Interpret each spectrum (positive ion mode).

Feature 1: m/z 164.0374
58.9951=32 (C2H3S+), 76.0215=332 (C2H6NS+ loss of C3H4O3), 86.9896=27 (C3H3OS+ loss of C2H7NO2), 95.0603=13, 105.0003=105 (C3H5O2S+ loss of C2H5NO), 118.0319=100 (C4H8NOS+ loss of CH2O2), 118.0649=14, 122.0268=1000 (C3H8NO2S+ loss of C2H2O), 136.0758=55, 146.0261=26 (C5H8NO2S+ loss of H2O), 146.0599=13, 146.0961=15, 147.0439=13, 164.0340=141
Assignment: [M+H]+ of N-acetyl-l-cysteine (C5H9NO3S); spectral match. CC(O)=NC(CS)C(=O)O Isomers are not excluded. Belongs to Organic acids and derivatives > Carboxylic acids and derivatives. RT 7.3 min.

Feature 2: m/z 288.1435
60.0810=102 (C3H10N+), 85.0283=560 (C4H5O2+), 99.0440=11, 109.0281=96 (C6H5O2+), 109.0650=13, 121.0648=8, 122.0272=8, 125.1068=7, 127.0387=259 (C6H7O3+), 137.0599=8, 140.0168=20, 144.1019=29 (C7H14NO2+), 145.0499=21, 152.0317=53, 167.0705=15, 167.1177=33, 182.0267=18, 183.0948=8, 185.0124=7, 198.0227=18, 199.0052=12, 203.0232=9, 208.0281=13, 211.0582=7, 211.0974=16, 214.0852=6, 226.0390=20, 229.0701=302 (C10H13O6+ loss of C3H9N), 229.0918=11, 229.1076=14, 244.7274=7, 269.9742=12, 270.1304=9, 271.0623=6, 282.9823=8, 288.1449=1000 (C13H22NO6+ (precursor))
Assignment: The ion is C13H22NO6+. Likely class: Fatty Acyls. Confidence 1.00. RT 7.4 min.

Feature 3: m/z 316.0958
60.0809=17, 85.0283=136 (C4H5O2+), 100.0213=282 (C4H6NS+), 100.0755=107 (C5H10NO+), 130.0491=11, 144.1013=16, 157.0422=11, 158.0270=26, 171.1484=19, 175.0532=29, 185.0375=12, 200.1283=24, 203.0481=1000 (C7H11N2O3S+), 213.0688=389 (C9H13N2O2S+), 227.0845=14, 257.0107=25, 316.0952=327 (C12H18N3O5S+ (precursor))
Assignment: Likely formula C12H17N3O5S ([M+H]+, ion C12H18N3O5S+). Likely class: Carboxylic acids and derivatives. Confidence 0.93. RT 7.4 min.

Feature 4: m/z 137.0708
67.0542=27 (C5H7+ loss of C2H2N2O), 79.0540=33 (C6H7+ loss of CH2N2O), 81.0698=284 (C6H9+ loss of CN2O), 91.0540=68, 93.0698=22, 94.0399=47, 95.0853=127, 107.0602=100 (C6H7N2+ loss of CH2O), 108.0760=22, 109.0647=115, 109.0759=69 (C6H9N2+ loss of CO), 110.0347=76, 111.0551=32 (C5H7N2O+ loss of C2H2), 119.0352=41, 119.0487=44, 119.0602=57 (C7H7N2+ loss of H2O), 122.0361=23, 137.0699=1000 (C7H9N2O+ (precursor))
Assignment: The ion is C7H9N2O+. Confidence 0.95. RT 7.4 min.

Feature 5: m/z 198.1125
60.0446=18, 67.0544=22 (C5H7+), 69.0335=10, 86.0598=212 (C4H8NO+), 95.0489=78 (C6H7O+), 98.0598=59 (C5H8NO+), 99.0440=10, 100.0757=20, 112.0502=13, 113.0534=11, 124.0390=9, 124.0757=20, 126.0544=11, 138.0551=24 (C7H8NO2+ loss of C3H8O), 138.0659=10, 138.0920=12, 139.0387=38 (C7H7O3+ loss of C3H9N), 140.0449=19, 140.0713=23 (C7H10NO2+ loss of C3H6O), 141.0490=40, 150.0908=10, 152.0699=44 (C8H10NO2+ loss of C2H6O), 152.1067=126 (C9H14NO+ loss of CH2O2), 154.0862=27 (C8H12NO2+ loss of C2H4O), 156.0110=14, 156.0652=267 (C7H10NO3+ loss of C3H6), 162.0911=16, 169.0719=12, 170.0759=118, 180.0650=94, 180.1014=516 (C10H14NO2+ loss of H2O), 180.1381=23, 181.0858=17, 181.1572=9, 198.1116=1000 (C10H16NO3+ (precursor))
Assignment: The ion is C10H16NO3+. Confidence 0.98. RT 7.4 min.

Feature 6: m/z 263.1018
68.0493=45 (C4H6N+), 114.0547=1000 (C5H8NO2+), 152.0705=24, 204.0642=14, 245.0915=131 (C13H13N2O3+ loss of H2O), 263.1021=353 (C13H15N2O4+ (precursor))
Assignment: Likely formula C13H14N2O4 ([M+H]+, ion C13H15N2O4+). Confidence 0.88. RT 7.4 min.

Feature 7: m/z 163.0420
58.9952=26, 59.0493=70 (C3H7O+), 62.9900=115 (CH3OS+), 73.0105=162 (C3H5S+ loss of C3H6O3), 73.0283=27, 81.0003=35, 83.0684=11, 86.9897=28, 91.0210=1000 (C3H7OS+ loss of C3H4O2), 105.0002=15, 139.9821=17, 163.0414=47 (C6H11O3S+ (precursor))
Assignment: The ion is C6H11O3S+. Confidence 1.00. RT 7.5 min.

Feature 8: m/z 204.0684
55.0544=11, 60.0446=65 (C2H6NO+), 75.0261=24, 84.0442=94 (C4H6NO+), 85.0280=10, 88.0389=13, 89.0417=18, 91.0211=58 (C3H7OS+), 96.0444=12, 99.0260=54 (C5H7S+), 102.0546=10, 114.0550=12, 116.0524=25, 117.0366=1000 (C5H9OS+ loss of C3H5NO2), 124.0755=253 (C7H10NO+ loss of CH4O2S), 126.0545=25, 130.0497=199 (C5H8NO3+ loss of C3H6S), 134.0625=18, 138.0552=12, 140.0701=35, 144.0649=22, 145.0315=139 (C6H9O2S+ loss of C2H5NO), 158.0600=11, 160.0745=12, 162.0216=63 (C5H8NO3S+ loss of C3H6), 162.0579=169 (C6H12NO2S+ loss of C2H2O), 163.0417=59 (C6H11O3S+ loss of C2H3N), 168.0474=12, 176.0733=74 (C7H14NO2S+ loss of CO), 186.0567=33, 186.0734=14, 204.0662=358 (C8H14NO3S+ (precursor))
Assignment: The ion is C8H14NO3S+. Confidence 0.99. RT 7.5 min.

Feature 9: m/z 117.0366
53.0024=20, 53.0388=65 (C4H5+ loss of CH4OS), 55.0545=785 (C4H7+ loss of CH2OS), 56.9650=35, 57.0337=94 (C3H5O+ loss of C2H4S), 57.0702=28, 57.9350=80, 58.9952=93 (C2H3S+ loss of C3H6O), 59.0492=20, 61.0108=334 (C2H5S+ loss of C3H4O), 65.0387=295 (C5H5+ loss of H4OS), 69.0335=96 (C4H5O+ loss of CH4S), 71.0492=89 (C4H7O+ loss of CH2S), 71.0685=63, 72.0443=65, 73.0107=152 (C3H5S+ loss of C2H4O), 73.0284=27, 75.9353=27, 82.9742=23, 83.0490=77 (C5H7O+ loss of H2S), 89.0053=85 (C3H5OS+ loss of C2H4), 89.0418=396 (C4H9S+ loss of CO), 93.9460=19, 98.9840=57, 99.0261=1000 (C5H7S+ loss of H2O), 115.0540=50, 117.0366=508 (C5H9OS+ (precursor))
Assignment: The ion is C5H9OS+. May be an in-source fragment. Confidence 1.00. RT 7.5 min.

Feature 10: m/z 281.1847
52.9308=6, 55.0839=5, 63.9512=6, 70.0651=51 (C4H8N+), 74.0102=6, 82.9539=7, 87.0549=14, 94.0319=12, 97.1314=6, 100.0755=481 (C5H10NO+), 109.0719=8, 117.1021=7, 122.0709=9, 123.0787=22, 132.0115=8, 165.0541=7, 165.0907=50 (C10H13O2+), 167.0814=29 (C8H11N2O2+), 167.9191=7, 169.1332=343 (C9H17N2O+), 182.1171=78 (C10H16NO2+ loss of C5H9NO), 184.1656=7, 194.0267=18, 222.0748=8, 235.0712=30, 263.1104=9, 263.1745=14, 264.0864=26, 264.1216=9, 264.1591=22 (C15H22NO3+ loss of NH3), 271.0346=11, 281.1851=1000 (C15H25N2O3+ (precursor))
Assignment: The ion is C15H25N2O3+. Confidence 0.99. RT 7.5 min.
Chance of each structure for C15H24N2O3 [M+H]+: 43% CC(=O)NCCCN1CCCC1CC(O)c1ccco1; 57% something else

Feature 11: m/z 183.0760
80.0493=25, 83.0603=16, 95.0602=124 (C5H7N2+ loss of C3H4O3), 96.0444=12, 98.0599=21, 100.0755=156 (C5H10NO+ loss of C3HNO2), 108.0442=77 (C6H6NO+ loss of C2H5NO2), 108.0680=18, 109.0477=127, 109.0759=75 (C6H9N2+ loss of C2H2O3), 111.0438=37, 113.9635=22, 119.0605=17, 121.0647=22, 122.0597=46 (C7H8NO+ loss of CH3NO2), 122.0681=45, 123.0437=14, 123.0551=14, 123.0813=11, 123.0914=87, 124.0755=286 (C7H10NO+ loss of CHNO2), 137.0708=1000 (C7H9N2O+ loss of CH2O2), 139.0864=69 (C7H11N2O+ loss of CO2), 140.0704=69 (C7H10NO2+ loss of HNCO), 141.0738=35, 141.1020=82, 147.0550=77 (C8H7N2O+ loss of 2 H2O), 152.0785=11, 155.1178=31, 159.9687=17, 165.0656=328 (C8H9N2O2+ loss of H2O), 165.0894=13, 165.1022=21, 166.0493=12, 166.0854=12, 183.0751=668 (C8H11N2O3+ (precursor))
Assignment: Likely formula C8H10N2O3 ([M+H]+, ion C8H11N2O3+). Confidence 0.91. RT 7.5 min.

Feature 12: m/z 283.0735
69.0073=36, 72.0805=33, 100.0753=37, 136.0396=68 (C7H6NO2+), 154.0681=55 (C8H12NS+), 154.8145=44, 155.0448=63 (C6H7N2O3+), 174.0910=537 (C11H12NO+), 185.0275=43, 186.0910=547 (C12H12NO+ loss of H3NO3S), 194.0262=64 (C9H8NO2S+ loss of C3H7NO2), 237.0855=59, 240.0304=105, 254.0473=894 (C11H12NO4S+ loss of CH3N), 266.0471=1000 (C12H12NO4S+ loss of NH3)
Assignment: Likely formula C12H14N2O4S ([M+H]+, ion C12H15N2O4S+). Confidence 0.95. RT 7.5 min.
Chance of each structure for C12H14N2O4S [M+H]+: 7% CC1NCCc2c1[nH]c1cc(OS(=O)(=O)O)ccc21 (in silico); 6% CC1NCCc2c1[nH]c1ccc(OS(=O)(=O)O)cc21 (in silico); 87% something else

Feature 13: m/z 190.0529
55.0180=23, 58.0653=41 (C3H8N+), 76.0219=32, 84.0441=115 (C4H6NO+), 85.0106=158 (C4H5S+), 85.0148=26, 87.0259=48 (C4H7S+), 88.0211=26, 92.0786=38, 100.0754=259 (C5H10NO+ loss of C2H2O2S), 102.0369=48 (C4H8NS+ loss of C3H4O3), 104.0703=43 (C4H10NO2+ loss of C3H2OS), 113.0052=211 (C5H5OS+ loss of C2H7NO2), 126.0909=42 (C7H12NO+ loss of O2S), 130.0320=1000 (C5H8NOS+ loss of C2H4O2), 130.0857=27, 131.0157=103 (C5H7O2S+ loss of C2H5NO), 144.0806=36, 144.1011=34, 146.0596=27, 148.0424=985 (C5H10NO2S+ loss of C2H2O), 149.0231=41, 154.0312=96 (C7H8NOS+ loss of 2 H2O), 162.0541=116, 162.0905=38, 167.0543=43, 170.8394=23, 172.0400=47, 172.0741=35, 175.0627=170, 190.0507=170 (C7H12NO3S+ (precursor))
Assignment: The ion is C7H12NO3S+. May be an in-source fragment. Confidence 0.96. RT 7.5 min.

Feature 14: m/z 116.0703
56.9650=23, 57.9351=11, 70.0651=1000 (C4H8N+ pyrrolinium (proline/pyrrolidine immonium)), 71.0491=11, 74.9375=107, 92.9480=74, 93.0365=13, 98.0598=16, 101.0834=11, 110.9586=16, 116.0704=326 (C5H10NO2+ (precursor))
Assignment: C5H9NO2, seen as [M+H]+; assigned to Proline, O=C(O)C1CCCN1. Likely class: Carboxylic acids and derivatives. Confidence 0.97. RT 7.5 min.
Chance of each structure for C5H9NO2 [M+H]+: 97% Proline, O=C(O)C1CCCN1; 3% something else

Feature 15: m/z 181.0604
70.0651=105, 84.0443=38, 92.0493=20, 95.0603=17, 96.0442=22, 107.0602=71 (C6H7N2+ loss of C2H2O3), 108.0680=102 (C6H8N2+•), 109.0757=16, 110.0600=19, 111.0444=15, 117.0446=57 (C7H5N2+ loss of CH2O2 + H2O), 119.0602=1000 (C7H7N2+ loss of CH2O3), 125.0708=20, 135.0551=87 (C7H7N2O+ loss of CH2O2), 135.0802=12, 135.0916=19, 136.0630=31, 137.0707=48 (C7H9N2O+ loss of CO2), 138.0661=11, 139.0627=116 (C7H9NO2+•), 145.0396=39, 153.1016=25, 163.0500=304 (C8H7N2O2+ loss of H2O), 163.0736=12, 163.0862=32, 181.0604=398 (C8H9N2O3+ (precursor))
Assignment: Likely formula C8H8N2O3 ([M+H]+, ion C8H9N2O3+). Confidence 0.83. RT 7.5 min.

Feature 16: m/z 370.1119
117.0203=11, 124.8385=10, 176.1069=43 (C11H14NO+), 177.0545=328 (C10H9O3+), 188.9594=12, 194.0809=1000 (C10H12NO3+), 194.1171=117 (C11H16NO2+), 344.9585=12, 370.1085=63 (C16H20NO9+ (precursor))
Assignment: Tentative composition C16H20NO9+. Confidence 0.69. RT 7.6 min.

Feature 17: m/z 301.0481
125.0708=20, 160.0753=30, 162.0547=102 (C9H8NO2+), 175.0864=35, 204.0652=493 (C11H10NO3+ loss of H3NO3S), 228.0327=25, 242.0110=114 (C9H8NO5S+ loss of C2H5NO), 255.0427=59 (C10H11N2O4S+ loss of CH2O2), 284.0216=1000 (C11H10NO6S+ loss of NH3), 301.0519=27 (C11H13N2O6S+ (precursor))
Assignment: Likely formula C11H12N2O6S ([M+H]+, ion C11H13N2O6S+). Confidence 0.99. RT 7.6 min.
Chance of each structure for C11H12N2O6S [M+H]+: 13% NC(Cc1c[nH]c2ccc(OS(=O)(=O)O)cc12)C(=O)O (in silico); 3% NC(Cc1c[nH]c2cc(OS(=O)(=O)O)ccc12)C(=O)O (in silico); 84% something else

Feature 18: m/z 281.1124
83.0602=41 (C4H7N2+), 84.0442=98 (C4H6NO+), 101.0708=46 (C4H9N2O+), 102.0548=12 (C4H8NO2+), 107.0489=270 (C7H7O+), 129.0656=201 (C5H9N2O2+), 130.0497=1000 (C5H8NO3+), 147.0761=218 (C5H11N2O3+), 152.0704=170 (C8H10NO2+), 235.1075=13, 236.0914=16, 263.1025=19 (C13H15N2O4+ loss of H2O), 264.0857=21 (C13H14NO5+ loss of NH3), 281.1123=42 (C13H17N2O5+ (precursor))
Assignment: Level 3: related to the [M+H]+ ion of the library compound, NC(=O)CCC(NC(=O)CCc1ccccc1)C(=O)O, with +O -CH2 (+1.9793 Da). Ion C13H17N2O5+, neutral C13H16N2O5. RT 7.6 min.

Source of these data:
Sample origin: Homo sapiens
Method: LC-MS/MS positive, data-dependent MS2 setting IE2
Treatment: smokers
Material: urine
Data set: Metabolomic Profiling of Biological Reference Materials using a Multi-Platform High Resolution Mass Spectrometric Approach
Keywords: Metabolomics, Biofluid
Repository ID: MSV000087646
